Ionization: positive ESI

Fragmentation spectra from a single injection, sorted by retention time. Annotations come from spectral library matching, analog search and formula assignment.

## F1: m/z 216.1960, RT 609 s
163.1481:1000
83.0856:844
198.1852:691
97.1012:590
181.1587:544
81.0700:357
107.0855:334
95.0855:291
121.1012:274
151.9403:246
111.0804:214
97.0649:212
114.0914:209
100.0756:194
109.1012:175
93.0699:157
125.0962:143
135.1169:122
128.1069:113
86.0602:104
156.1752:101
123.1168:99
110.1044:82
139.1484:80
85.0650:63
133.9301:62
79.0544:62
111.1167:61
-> Level 3: related to the [M+H]+ ion of 3-hydroxylauric acid, CCCCCCCCCC(O)CC(=O)O, with +HN -O (-0.9840 Da). That gives C12H25NO2 ([M+H]+). Probably O replaced by NH (such as acid to amide); the site is not known. The link is tentative.
Peak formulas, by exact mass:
- 79.0544 C6H7+
- 81.0700 C6H9+
- 83.0856 C6H11+
- 85.0650 C5H9O+
- 86.0602 C4H8NO+
- 93.0699 C7H9+
- 95.0855 C7H11+
- 97.0649 C6H9O+
- 97.1012 C7H13+
- 100.0756 C5H10NO+
- 107.0855 C8H11+
- 109.1012 C8H13+
- 111.0804 C7H11O+
- 111.1167 C8H15+
- 114.0914 C6H12NO+
- 121.1012 C9H13+ (C3H13NO2 lost)
- 123.1168 C9H15+ (C3H11NO2 lost)
- 128.1069 C7H14NO+ (C5H12O lost)
- 135.1169 C10H15+ (C2H11NO2 lost)
- 139.1484 C10H19+ (C2H7NO2 lost)
- 156.1752 C10H22N+ (C2H4O2 lost)
- 163.1481 C12H19+ (2 H2O + NH3 lost)
- 181.1587 C12H21O+ (H2O + NH3 lost)
- 198.1852 C12H24NO+ (H2O lost)

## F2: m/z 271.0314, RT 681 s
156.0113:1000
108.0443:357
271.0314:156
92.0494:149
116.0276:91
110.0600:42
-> [M+H]+ of sulfamethizole (C9H10N4O2S2); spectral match. Cc1nnc(NS(=O)(=O)c2ccc(N)cc2)s1.
Peak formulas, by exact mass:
- 92.0494 C6H6N+ (*c1ccc(N)cc1)
- 108.0443 C6H6NO+
- 110.0600 C6H8NO+
- 116.0276 C3H6N3S+
- 156.0113 C6H6NO2S+ (*S(=O)(=O)c1ccc(N)cc1)
- 271.0314 C9H11N4O2S2+ precursor

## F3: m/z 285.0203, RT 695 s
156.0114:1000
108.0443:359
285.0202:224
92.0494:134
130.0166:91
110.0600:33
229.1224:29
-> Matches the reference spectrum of Sulfachloropyridazine. Formula C10H9ClN4O2S, ion [M+H]+, structure Nc1ccc(S(=O)(=O)Nc2ccc(Cl)nn2)cc1. No standard was run, so an isomer is possible. Belongs to Benzenoids / Benzene and substituted derivatives.
Peak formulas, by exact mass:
- 92.0494 C6H6N+ (*c1ccc(N)cc1)
- 108.0443 C6H6NO+
- 110.0600 C6H8NO+
- 130.0166 C4H5ClN3+ (*Nc1ccc(Cl)nn1)
- 156.0114 C6H6NO2S+ (*S(=O)(=O)c1ccc(N)cc1)
- 285.0202 C10H10ClN4O2S+ precursor

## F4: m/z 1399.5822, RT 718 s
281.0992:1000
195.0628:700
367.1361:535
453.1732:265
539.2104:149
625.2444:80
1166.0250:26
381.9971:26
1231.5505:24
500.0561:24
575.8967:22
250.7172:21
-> Unassigned.

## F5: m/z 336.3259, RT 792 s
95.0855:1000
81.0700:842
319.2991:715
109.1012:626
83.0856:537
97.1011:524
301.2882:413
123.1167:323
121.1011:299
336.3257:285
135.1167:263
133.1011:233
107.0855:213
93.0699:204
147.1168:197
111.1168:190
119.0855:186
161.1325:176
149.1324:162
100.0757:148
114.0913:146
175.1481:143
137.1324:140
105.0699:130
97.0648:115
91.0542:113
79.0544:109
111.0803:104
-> C22H42NO+; most likely C22H41NO as [M+H]+. No structure assigned. Estimated probability 0.95.
Peak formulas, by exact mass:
- 79.0544 C6H7+
- 81.0700 C6H9+
- 83.0856 C6H11+
- 91.0542 C7H7+
- 93.0699 C7H9+
- 95.0855 C7H11+
- 97.0648 C6H9O+
- 97.1011 C7H13+
- 100.0757 C5H10NO+
- 105.0699 C8H9+
- 107.0855 C8H11+
- 109.1012 C8H13+
- 111.0803 C7H11O+
- 111.1168 C8H15+
- 114.0913 C6H12NO+
- 119.0855 C9H11+
- 121.1011 C9H13+
- 123.1167 C9H15+
- 133.1011 C10H13+
- 135.1167 C10H15+
- 137.1324 C10H17+
- 147.1168 C11H15+
- 149.1324 C11H17+
- 161.1325 C12H17+
- 175.1481 C13H19+
- 301.2882 C22H37+ (H2O + NH3 lost)
- 319.2991 C22H39O+ (NH3 lost)
- 336.3257 C22H42NO+ precursor

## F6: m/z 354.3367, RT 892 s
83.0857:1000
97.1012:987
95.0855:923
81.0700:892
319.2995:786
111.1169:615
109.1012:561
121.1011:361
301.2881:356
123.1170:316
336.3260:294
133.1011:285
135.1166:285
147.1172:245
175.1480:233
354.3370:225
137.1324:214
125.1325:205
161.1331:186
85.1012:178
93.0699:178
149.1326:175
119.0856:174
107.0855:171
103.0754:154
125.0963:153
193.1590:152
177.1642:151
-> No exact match. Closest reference: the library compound, NCCCCCCCCCCCCCCCC(=O)C1CCCCC1 ([M+H]+ 338.3417), shifted by +15.9949 (+O). Formula C22H43NO2, [M+H]+. The link is tentative.
Peak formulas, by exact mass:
- 81.0700 C6H9+
- 83.0857 C6H11+
- 85.1012 C6H13+
- 93.0699 C7H9+
- 95.0855 C7H11+
- 97.1012 C7H13+
- 107.0855 C8H11+
- 109.1012 C8H13+
- 111.1169 C8H15+
- 121.1011 C9H13+
- 123.1170 C9H15+
- 125.0963 C8H13O+
- 125.1325 C9H17+
- 135.1166 C10H15+
- 149.1326 C11H17+
- 319.2995 C22H39O+ (H2O + NH3 lost)
- 354.3370 C22H44NO2+ precursor
